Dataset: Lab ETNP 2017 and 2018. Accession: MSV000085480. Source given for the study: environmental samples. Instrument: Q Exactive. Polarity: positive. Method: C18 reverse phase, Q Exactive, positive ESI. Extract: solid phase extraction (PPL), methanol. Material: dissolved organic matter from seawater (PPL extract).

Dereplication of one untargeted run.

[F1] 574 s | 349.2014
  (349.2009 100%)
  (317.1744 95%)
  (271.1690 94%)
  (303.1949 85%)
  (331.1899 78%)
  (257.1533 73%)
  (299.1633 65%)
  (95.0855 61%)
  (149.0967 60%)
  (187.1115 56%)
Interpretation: The ion is C20H29O5+.
Annotated peaks: 349.2009: C20H29O5+ precursor | 331.1899: C20H27O4+ (loss of H2O) | 317.1744: C19H25O4+ (loss of CH4O) | 303.1949: C19H27O3+ (loss of CH2O2) | 299.1633: C19H23O3+ (loss of CH6O2) | 271.1690: C18H23O2+ (loss of C2H6O3) | 257.1533: C17H21O2+ (loss of C3H8O3) | 187.1115: C13H15O+ | 149.0967: C10H13O+ | 95.0855: C7H11+

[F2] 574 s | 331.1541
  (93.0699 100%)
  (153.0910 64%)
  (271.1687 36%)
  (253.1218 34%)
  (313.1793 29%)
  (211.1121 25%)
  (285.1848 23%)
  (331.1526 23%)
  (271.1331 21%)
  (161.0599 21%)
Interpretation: The ion is C19H23O5+.
Annotated peaks: 331.1526: C19H23O5+ precursor | 271.1331: C17H19O3+ (loss of C2H4O2) | 253.1218: C17H17O2+ (loss of C2H6O3) | 211.1121: C15H15O+ | 161.0599: C10H9O2+ | 153.0910: C9H13O2+ | 93.0699: C7H9+

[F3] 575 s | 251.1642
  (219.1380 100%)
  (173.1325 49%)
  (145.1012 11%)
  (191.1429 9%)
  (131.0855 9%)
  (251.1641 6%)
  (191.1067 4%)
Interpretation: Likely formula C15H22O3 ([M+H]+, ion C15H23O3+).
Structure candidates for C15H22O3 [M+H]+, most likely first: C=C1C2CCC(C)(C)C1CCC(=O)C2C(=O)OC (0.06) | 3-(2-adamantyl)-2-(methoxymethyl)prop-2-enoic acid, COCC(=CC1C2CC3CC(C2)CC1C3)C(=O)O (0.04) | none of these (0.90)
Annotated peaks: 251.1641: C15H23O3+ precursor | 219.1380: C14H19O2+ (loss of CH4O) | 191.1429: C13H19O+ (loss of C2H4O2) | 191.1067: C12H15O2+ (loss of C3H8O) | 173.1325: C13H17+ (loss of C2H6O3) | 145.1012: C11H13+ | 131.0855: C10H11+

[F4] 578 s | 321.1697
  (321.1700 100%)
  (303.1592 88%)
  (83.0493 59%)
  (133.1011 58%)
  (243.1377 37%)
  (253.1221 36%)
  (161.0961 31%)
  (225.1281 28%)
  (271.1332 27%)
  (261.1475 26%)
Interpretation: Likely formula C18H24O5 ([M+H]+, ion C18H25O5+).
Annotated peaks: 321.1700: C18H25O5+ precursor | 303.1592: C18H23O4+ (loss of H2O) | 271.1332: C17H19O3+ (loss of CH6O2) | 261.1475: C16H21O3+ (loss of C2H4O2) | 253.1221: C17H17O2+ (loss of CH8O3) | 243.1377: C16H19O2+ (loss of C2H6O3) | 225.1281: C16H17O+ (loss of C2H8O4) | 161.0961: C11H13O+ | 133.1011: C10H13+ | 83.0493: C5H7O+

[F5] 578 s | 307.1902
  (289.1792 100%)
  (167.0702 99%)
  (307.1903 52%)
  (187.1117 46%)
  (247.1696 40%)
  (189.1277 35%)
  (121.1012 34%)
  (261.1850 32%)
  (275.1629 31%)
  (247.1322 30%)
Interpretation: The ion is C18H27O4+.
Annotated peaks: 307.1903: C18H27O4+ precursor | 289.1792: C18H25O3+ (loss of H2O) | 275.1629: C17H23O3+ (loss of CH4O) | 261.1850: C17H25O2+ (loss of CH2O2) | 247.1696: C16H23O2+ (loss of C2H4O2) | 247.1322: C15H19O3+ (loss of C3H8O) | 189.1277: C13H17O+ | 187.1117: C13H15O+ | 167.0702: C9H11O3+ | 121.1012: C9H13+

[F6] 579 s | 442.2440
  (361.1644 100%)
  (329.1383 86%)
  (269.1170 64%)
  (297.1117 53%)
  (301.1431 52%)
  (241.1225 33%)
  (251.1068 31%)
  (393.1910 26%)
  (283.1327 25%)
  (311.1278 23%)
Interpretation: Likely formula C22H32O8 ([M+NH4]+, ion C22H36NO8+).
Annotated peaks: 393.1910: C21H29O7+ (loss of CH7NO) | 361.1644: C20H25O6+ (loss of C2H11NO2) | 329.1383: C19H21O5+ | 311.1278: C19H19O4+ | 241.1225: C16H17O2+

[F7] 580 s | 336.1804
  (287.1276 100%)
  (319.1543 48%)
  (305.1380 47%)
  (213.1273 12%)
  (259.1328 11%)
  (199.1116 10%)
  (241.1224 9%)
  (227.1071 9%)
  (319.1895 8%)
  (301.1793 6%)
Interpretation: Likely formula C18H22O5 ([M+NH4]+, ion C18H26NO5+).
Annotated peaks: 319.1543: C18H23O5+ (loss of NH3) | 305.1380: C17H21O5+ (loss of CH5N) | 287.1276: C17H19O4+ (loss of CH7NO) | 259.1328: C16H19O3+ (loss of C2H7NO2) | 241.1224: C16H17O2+ (loss of C2H9NO3) | 227.1071: C15H15O2+ | 213.1273: C15H17O+ | 199.1116: C14H15O+

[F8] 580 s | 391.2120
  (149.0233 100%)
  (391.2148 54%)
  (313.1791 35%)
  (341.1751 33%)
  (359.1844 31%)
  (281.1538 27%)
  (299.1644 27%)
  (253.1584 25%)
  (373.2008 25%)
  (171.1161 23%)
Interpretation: No annotation.

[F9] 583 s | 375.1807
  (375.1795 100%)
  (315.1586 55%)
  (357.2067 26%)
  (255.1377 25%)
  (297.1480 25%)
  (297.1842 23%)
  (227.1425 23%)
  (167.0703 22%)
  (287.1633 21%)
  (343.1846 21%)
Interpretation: The ion is C21H27O6+.
Annotated peaks: 375.1795: C21H27O6+ precursor | 315.1586: C19H23O4+ (loss of C2H4O2) | 297.1842: C20H25O2+ (loss of CH2O4) | 297.1480: C19H21O3+ (loss of C2H6O3) | 287.1633: C18H23O3+ (loss of C3H4O3) | 255.1377: C17H19O2+ | 227.1425: C16H19O+ | 167.0703: C9H11O3+

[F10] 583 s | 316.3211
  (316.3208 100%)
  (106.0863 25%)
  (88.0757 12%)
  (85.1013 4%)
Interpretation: The ion is C19H42NO2+.
Annotated peaks: 316.3208: C19H42NO2+ precursor | 85.1013: C6H13+

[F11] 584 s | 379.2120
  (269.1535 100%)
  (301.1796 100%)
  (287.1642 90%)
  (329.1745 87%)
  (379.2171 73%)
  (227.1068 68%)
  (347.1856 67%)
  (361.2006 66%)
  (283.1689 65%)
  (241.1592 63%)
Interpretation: No annotation.

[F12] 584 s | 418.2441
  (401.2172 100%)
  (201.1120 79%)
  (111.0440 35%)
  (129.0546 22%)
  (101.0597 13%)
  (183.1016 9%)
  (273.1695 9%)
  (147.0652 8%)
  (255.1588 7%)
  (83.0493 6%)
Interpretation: The ion is C20H36NO8+.
Annotated peaks: 401.2172: C20H33O8+ (loss of NH3) | 273.1695: C14H25O5+ | 255.1588: C14H23O4+ | 201.1120: C10H17O4+ | 183.1016: C10H15O3+ | 147.0652: C6H11O4+ | 129.0546: C6H9O3+ | 111.0440: C6H7O2+ | 101.0597: C5H9O2+ | 83.0493: C5H7O+

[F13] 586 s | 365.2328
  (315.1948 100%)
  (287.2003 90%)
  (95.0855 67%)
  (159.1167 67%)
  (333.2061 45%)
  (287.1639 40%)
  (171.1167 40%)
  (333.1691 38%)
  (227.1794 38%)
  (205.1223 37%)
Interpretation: The ion is C21H33O5+.
Annotated peaks: 333.2061: C20H29O4+ (loss of CH4O) | 315.1948: C20H27O3+ (loss of CH6O2) | 287.2003: C19H27O2+ (loss of C2H6O3) | 287.1639: C18H23O3+ (loss of C3H10O2) | 227.1794: C17H23+ | 205.1223: C13H17O2+ | 171.1167: C13H15+ | 159.1167: C12H15+ | 95.0855: C7H11+

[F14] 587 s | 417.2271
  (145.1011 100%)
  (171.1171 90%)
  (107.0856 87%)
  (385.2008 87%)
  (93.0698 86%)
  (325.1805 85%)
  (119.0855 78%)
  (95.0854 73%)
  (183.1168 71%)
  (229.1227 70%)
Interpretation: The ion is C24H33O6+.
Annotated peaks: 385.2008: C23H29O5+ (loss of CH4O) | 325.1805: C21H25O3+ (loss of C3H8O3) | 229.1227: C15H17O2+ | 183.1168: C14H15+ | 171.1171: C13H15+ | 145.1011: C11H13+ | 119.0855: C9H11+ | 107.0856: C8H11+ | 95.0854: C7H11+ | 93.0698: C7H9+

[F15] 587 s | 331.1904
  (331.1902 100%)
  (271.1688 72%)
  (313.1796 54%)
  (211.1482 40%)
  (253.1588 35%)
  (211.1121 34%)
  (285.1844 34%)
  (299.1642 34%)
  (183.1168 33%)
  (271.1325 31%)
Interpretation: The ion is C20H27O4+.
Annotated peaks: 331.1902: C20H27O4+ precursor | 313.1796: C20H25O3+ (loss of H2O) | 299.1642: C19H23O3+ (loss of CH4O) | 285.1844: C19H25O2+ (loss of CH2O2) | 271.1688: C18H23O2+ (loss of C2H4O2) | 271.1325: C17H19O3+ (loss of C3H8O) | 253.1588: C18H21O+ (loss of C2H6O3) | 211.1482: C16H19+ | 211.1121: C15H15O+ | 183.1168: C14H15+

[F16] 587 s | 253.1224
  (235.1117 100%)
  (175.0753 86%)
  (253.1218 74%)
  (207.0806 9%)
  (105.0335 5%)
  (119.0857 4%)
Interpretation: The ion is C17H17O2+.
Annotated peaks: 253.1218: C17H17O2+ precursor | 235.1117: C17H15O+ (loss of H2O) | 207.0806: C15H11O+ (loss of C2H6O) | 175.0753: C11H11O2+ (loss of C6H6) | 119.0857: C9H11+ | 105.0335: C7H5O+

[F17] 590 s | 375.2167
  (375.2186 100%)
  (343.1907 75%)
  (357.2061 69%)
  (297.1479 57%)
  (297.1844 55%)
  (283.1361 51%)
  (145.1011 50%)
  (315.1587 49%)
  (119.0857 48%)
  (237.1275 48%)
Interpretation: The ion is C22H31O5+.
Annotated peaks: 375.2186: C22H31O5+ precursor | 357.2061: C22H29O4+ (loss of H2O) | 343.1907: C21H27O4+ (loss of CH4O) | 315.1587: C19H23O4+ (loss of C3H8O) | 297.1844: C20H25O2+ (loss of C2H6O3) | 297.1479: C19H21O3+ (loss of C3H10O2) | 145.1011: C11H13+ | 119.0857: C9H11+

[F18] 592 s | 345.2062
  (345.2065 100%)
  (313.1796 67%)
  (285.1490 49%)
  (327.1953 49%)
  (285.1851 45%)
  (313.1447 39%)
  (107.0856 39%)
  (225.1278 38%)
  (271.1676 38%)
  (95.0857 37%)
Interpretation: The ion is C21H29O4+.
Annotated peaks: 345.2065: C21H29O4+ precursor | 327.1953: C21H27O3+ (loss of H2O) | 313.1796: C20H25O3+ (loss of CH4O) | 285.1851: C19H25O2+ (loss of C2H4O2) | 285.1490: C18H21O3+ (loss of C3H8O) | 225.1278: C16H17O+ | 107.0856: C8H11+ | 95.0857: C7H11+

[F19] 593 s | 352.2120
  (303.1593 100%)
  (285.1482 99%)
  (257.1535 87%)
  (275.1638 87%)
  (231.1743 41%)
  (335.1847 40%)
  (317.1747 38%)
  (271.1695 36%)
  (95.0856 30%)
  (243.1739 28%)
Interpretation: Likely formula C19H26O5 ([M+NH4]+, ion C19H30NO5+).
Annotated peaks: 335.1847: C19H27O5+ (loss of NH3) | 317.1747: C19H25O4+ (loss of H2O + NH3) | 303.1593: C18H23O4+ (loss of CH7NO) | 285.1482: C18H21O3+ (loss of CH9NO2) | 275.1638: C17H23O3+ (loss of C2H7NO2) | 271.1695: C18H23O2+ (loss of CH7NO3) | 257.1535: C17H21O2+ (loss of C2H9NO3) | 243.1739: C17H23O+ | 231.1743: C16H23O+ | 95.0856: C7H11+

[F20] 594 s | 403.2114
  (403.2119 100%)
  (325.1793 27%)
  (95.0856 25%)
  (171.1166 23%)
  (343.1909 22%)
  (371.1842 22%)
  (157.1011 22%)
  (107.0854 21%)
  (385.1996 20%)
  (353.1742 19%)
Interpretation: The ion is C23H31O6+.
Annotated peaks: 403.2119: C23H31O6+ precursor | 385.1996: C23H29O5+ (loss of H2O) | 371.1842: C22H27O5+ (loss of CH4O) | 353.1742: C22H25O4+ (loss of CH6O2) | 343.1909: C21H27O4+ (loss of C2H4O2) | 325.1793: C21H25O3+ (loss of C2H6O3) | 171.1166: C13H15+ | 157.1011: C12H13+ | 107.0854: C8H11+ | 95.0856: C7H11+

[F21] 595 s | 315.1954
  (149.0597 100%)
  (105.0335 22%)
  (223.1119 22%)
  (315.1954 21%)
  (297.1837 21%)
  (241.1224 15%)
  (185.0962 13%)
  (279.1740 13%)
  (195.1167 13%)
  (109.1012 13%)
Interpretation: The ion is C20H27O3+.
Annotated peaks: 315.1954: C20H27O3+ precursor | 297.1837: C20H25O2+ (loss of H2O) | 279.1740: C20H23O+ (loss of 2 H2O) | 241.1224: C16H17O2+ (loss of C4H10O) | 195.1167: C15H15+ | 185.0962: C13H13O+ | 149.0597: C9H9O2+ | 109.1012: C8H13+ | 105.0335: C7H5O+

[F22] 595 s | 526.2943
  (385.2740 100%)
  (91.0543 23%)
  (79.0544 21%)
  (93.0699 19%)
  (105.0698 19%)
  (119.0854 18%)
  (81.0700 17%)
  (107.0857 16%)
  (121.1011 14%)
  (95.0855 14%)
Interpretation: Fragments are those of a lysophosphatidylethanolamine. Mass fits LPE 22:6, C27H44NO7P, as [M+H]+.
Annotated peaks: 385.2740: C25H37O3+ | 121.1011: C9H13+ | 119.0854: C9H11+ | 107.0857: C8H11+ | 105.0698: C8H9+ | 95.0855: C7H11+ | 93.0699: C7H9+ | 91.0543: C7H7+ | 81.0700: C6H9+ | 79.0544: C6H7+

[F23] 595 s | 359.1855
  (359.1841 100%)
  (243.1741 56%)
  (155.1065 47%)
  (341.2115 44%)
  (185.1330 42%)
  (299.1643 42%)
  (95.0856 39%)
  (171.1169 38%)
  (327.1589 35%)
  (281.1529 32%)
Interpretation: The ion is C21H27O5+.
Annotated peaks: 359.1841: C21H27O5+ precursor | 327.1589: C20H23O4+ (loss of CH4O) | 299.1643: C19H23O3+ (loss of C2H4O2) | 281.1529: C19H21O2+ (loss of C2H6O3) | 243.1741: C17H23O+ | 185.1330: C14H17+ | 171.1169: C13H15+ | 155.1065: C9H15O2+ | 95.0856: C7H11+

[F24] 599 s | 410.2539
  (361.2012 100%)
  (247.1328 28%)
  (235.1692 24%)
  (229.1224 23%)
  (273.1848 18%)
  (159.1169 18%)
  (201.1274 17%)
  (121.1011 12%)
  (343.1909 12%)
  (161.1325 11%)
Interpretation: Likely formula C22H32O6 ([M+NH4]+, ion C22H36NO6+).
Annotated peaks: 361.2012: C21H29O5+ (loss of CH7NO) | 343.1909: C21H27O4+ (loss of CH9NO2) | 273.1848: C18H25O2+ | 247.1328: C15H19O3+ | 235.1692: C15H23O2+ | 201.1274: C14H17O+ | 161.1325: C12H17+ | 159.1169: C12H15+ | 121.1011: C9H13+

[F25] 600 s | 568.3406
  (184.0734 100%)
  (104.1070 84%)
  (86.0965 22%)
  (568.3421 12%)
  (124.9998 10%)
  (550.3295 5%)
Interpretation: Level 3: LPC 22:6 | C30H50NO7P | [M+H]+.
Annotated peaks: 568.3421: C30H51NO7P+ precursor | 550.3295: C30H49NO6P+ (loss of H2O) | 184.0734: C5H15NO4P+ | 124.9998: C2H6O4P+ | 104.1070: C5H14NO+ | 86.0965: C5H12N+

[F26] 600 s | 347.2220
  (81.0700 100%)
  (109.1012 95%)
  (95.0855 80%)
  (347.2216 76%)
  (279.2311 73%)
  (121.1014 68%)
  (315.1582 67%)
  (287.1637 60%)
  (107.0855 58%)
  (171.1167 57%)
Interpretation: Likely formula C21H30O4 ([M+H]+, ion C21H31O4+).
Annotated peaks: 347.2216: C21H31O4+ precursor | 287.1637: C18H23O3+ (loss of C3H8O) | 171.1167: C13H15+ | 121.1014: C9H13+ | 109.1012: C8H13+ | 107.0855: C8H11+ | 95.0855: C7H11+ | 81.0700: C6H9+

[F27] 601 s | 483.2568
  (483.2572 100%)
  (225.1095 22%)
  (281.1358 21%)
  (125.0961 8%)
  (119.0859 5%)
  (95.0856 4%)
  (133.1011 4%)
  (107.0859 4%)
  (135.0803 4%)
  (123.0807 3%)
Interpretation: Likely formula C23H40O9 ([M+Na]+, ion C23H40NaO9+).
Annotated peaks: 483.2572: C23H40NaO9+ precursor | 281.1358: C13H22NaO5+ | 225.1095: C10H18NaO4+ | 135.0803: C9H11O+ | 133.1011: C10H13+ | 125.0961: C8H13O+ | 123.0807: C8H11O+ | 119.0859: C9H11+ | 107.0859: C8H11+ | 95.0856: C7H11+

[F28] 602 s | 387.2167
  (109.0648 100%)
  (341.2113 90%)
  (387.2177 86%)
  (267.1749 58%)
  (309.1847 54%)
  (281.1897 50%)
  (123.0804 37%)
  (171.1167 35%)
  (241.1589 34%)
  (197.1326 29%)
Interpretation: The ion is C23H31O5+.
Annotated peaks: 387.2177: C23H31O5+ precursor | 341.2113: C22H29O3+ (loss of CH2O2) | 309.1847: C21H25O2+ (loss of C2H6O3) | 281.1897: C20H25O+ | 267.1749: C19H23O+ | 241.1589: C17H21O+ | 197.1326: C15H17+ | 171.1167: C13H15+ | 123.0804: C8H11O+ | 109.0648: C7H9O+

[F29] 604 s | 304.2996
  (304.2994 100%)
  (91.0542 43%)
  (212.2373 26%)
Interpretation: Benzododecinium, CCCCCCCCCCCC[N+](C)(C)Cc1ccccc1 or a close isomer (C21H38N, [M]+).
Structure candidates for C21H38N [M]+, most likely first: Benzododecinium, CCCCCCCCCCCC[N+](C)(C)Cc1ccccc1 (0.97) | none of these (0.03)
Annotated peaks: 304.2994: C21H38N+ precursor | 212.2373: C14H30N+ (loss of C7H8) | 91.0542: C7H7+

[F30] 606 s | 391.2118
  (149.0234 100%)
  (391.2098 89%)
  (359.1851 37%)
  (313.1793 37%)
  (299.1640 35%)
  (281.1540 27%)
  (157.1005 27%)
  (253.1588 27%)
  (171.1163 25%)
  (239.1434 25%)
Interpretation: The ion is C22H31O6+.
Annotated peaks: 391.2098: C22H31O6+ precursor | 359.1851: C21H27O5+ (loss of CH4O) | 313.1793: C20H25O3+ (loss of C2H6O3) | 299.1640: C19H23O3+ (loss of C3H8O3) | 281.1540: C19H21O2+ | 253.1588: C18H21O+ | 239.1434: C17H19O+ | 171.1163: C13H15+ | 157.1005: C12H13+ | 149.0234: C8H5O3+

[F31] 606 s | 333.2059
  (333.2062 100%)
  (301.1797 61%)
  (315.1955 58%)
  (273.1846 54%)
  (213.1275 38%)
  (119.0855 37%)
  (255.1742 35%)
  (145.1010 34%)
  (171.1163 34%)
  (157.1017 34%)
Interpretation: The ion is C20H29O4+.
Annotated peaks: 333.2062: C20H29O4+ precursor | 315.1955: C20H27O3+ (loss of H2O) | 301.1797: C19H25O3+ (loss of CH4O) | 273.1846: C18H25O2+ (loss of C2H4O2) | 255.1742: C18H23O+ (loss of C2H6O3) | 213.1275: C15H17O+ | 171.1163: C13H15+ | 157.1017: C12H13+ | 145.1010: C11H13+ | 119.0855: C9H11+

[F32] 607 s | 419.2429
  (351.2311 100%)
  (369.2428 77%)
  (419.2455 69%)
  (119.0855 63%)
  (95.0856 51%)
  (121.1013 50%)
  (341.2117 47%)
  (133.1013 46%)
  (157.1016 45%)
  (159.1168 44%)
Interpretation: No annotation.

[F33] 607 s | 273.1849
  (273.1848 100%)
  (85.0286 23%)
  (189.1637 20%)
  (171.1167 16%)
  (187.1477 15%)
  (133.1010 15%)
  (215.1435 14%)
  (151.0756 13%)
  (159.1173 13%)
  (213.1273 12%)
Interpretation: The ion is C18H25O2+.
Annotated peaks: 273.1848: C18H25O2+ precursor | 215.1435: C15H19O+ (loss of C3H6O) | 213.1273: C15H17O+ (loss of C3H8O) | 189.1637: C14H21+ (loss of C4H4O2) | 187.1477: C14H19+ (loss of C4H6O2) | 171.1167: C13H15+ | 159.1173: C12H15+ | 151.0756: C9H11O2+ | 133.1010: C10H13+ | 85.0286: C4H5O2+

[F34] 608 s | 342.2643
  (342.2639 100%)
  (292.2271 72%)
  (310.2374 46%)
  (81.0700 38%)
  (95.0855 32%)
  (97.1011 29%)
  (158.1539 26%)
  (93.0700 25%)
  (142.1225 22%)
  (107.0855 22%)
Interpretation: The ion is C19H36NO4+.
Annotated peaks: 342.2639: C19H36NO4+ precursor | 310.2374: C18H32NO3+ (loss of CH4O) | 292.2271: C18H30NO2+ (loss of CH6O2) | 158.1539: C9H20NO+ | 142.1225: C8H16NO+ | 107.0855: C8H11+ | 97.1011: C7H13+ | 95.0855: C7H11+ | 93.0700: C7H9+ | 81.0700: C6H9+

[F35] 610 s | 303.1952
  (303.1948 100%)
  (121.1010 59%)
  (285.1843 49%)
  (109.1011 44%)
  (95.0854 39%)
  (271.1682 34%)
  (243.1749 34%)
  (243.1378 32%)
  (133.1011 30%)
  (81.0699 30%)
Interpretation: The ion is C19H27O3+.
Annotated peaks: 303.1948: C19H27O3+ precursor | 285.1843: C19H25O2+ (loss of H2O) | 271.1682: C18H23O2+ (loss of CH4O) | 243.1749: C17H23O+ (loss of C2H4O2) | 243.1378: C16H19O2+ (loss of C3H8O) | 133.1011: C10H13+ | 121.1010: C9H13+ | 109.1011: C8H13+ | 95.0854: C7H11+ | 81.0699: C6H9+

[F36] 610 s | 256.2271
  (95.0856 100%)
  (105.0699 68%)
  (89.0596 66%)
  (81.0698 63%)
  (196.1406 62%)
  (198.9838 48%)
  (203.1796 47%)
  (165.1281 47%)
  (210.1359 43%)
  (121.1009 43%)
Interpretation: The ion is C15H30NO2+.
Annotated peaks: 203.1796: C15H23+ (loss of 2 H2O + NH3) | 121.1009: C9H13+ | 105.0699: C8H9+ | 95.0856: C7H11+ | 81.0698: C6H9+

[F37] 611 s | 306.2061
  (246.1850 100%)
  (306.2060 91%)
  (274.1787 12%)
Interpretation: The ion is C18H28NO3+.
Structure candidates for C18H27NO3 [M+H]+, most likely first: CC(=O)OC1CCN2CCCC3C(=O)CC4CC(C)CC32C41 (0.17) | CC(=O)OC1CC2CC(C)CC34C(CCC23)NC(=O)CCC14 (0.08) | CC(=O)OC1C(C)C=C2N3CCCC4C(O)CC1C24CCC3 (0.06) | none of these (0.69)
Annotated peaks: 306.2060: C18H28NO3+ precursor | 246.1850: C16H24NO+ (loss of C2H4O2)

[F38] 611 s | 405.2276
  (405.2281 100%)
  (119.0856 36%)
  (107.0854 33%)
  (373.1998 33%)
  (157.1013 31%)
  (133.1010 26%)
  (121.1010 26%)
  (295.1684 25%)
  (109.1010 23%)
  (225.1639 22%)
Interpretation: The ion is C23H33O6+.
Annotated peaks: 405.2281: C23H33O6+ precursor | 373.1998: C22H29O5+ (loss of CH4O) | 295.1684: C20H23O2+ | 225.1639: C17H21+ | 157.1013: C12H13+ | 133.1010: C10H13+ | 121.1010: C9H13+ | 119.0856: C9H11+ | 109.1010: C8H13+ | 107.0854: C8H11+
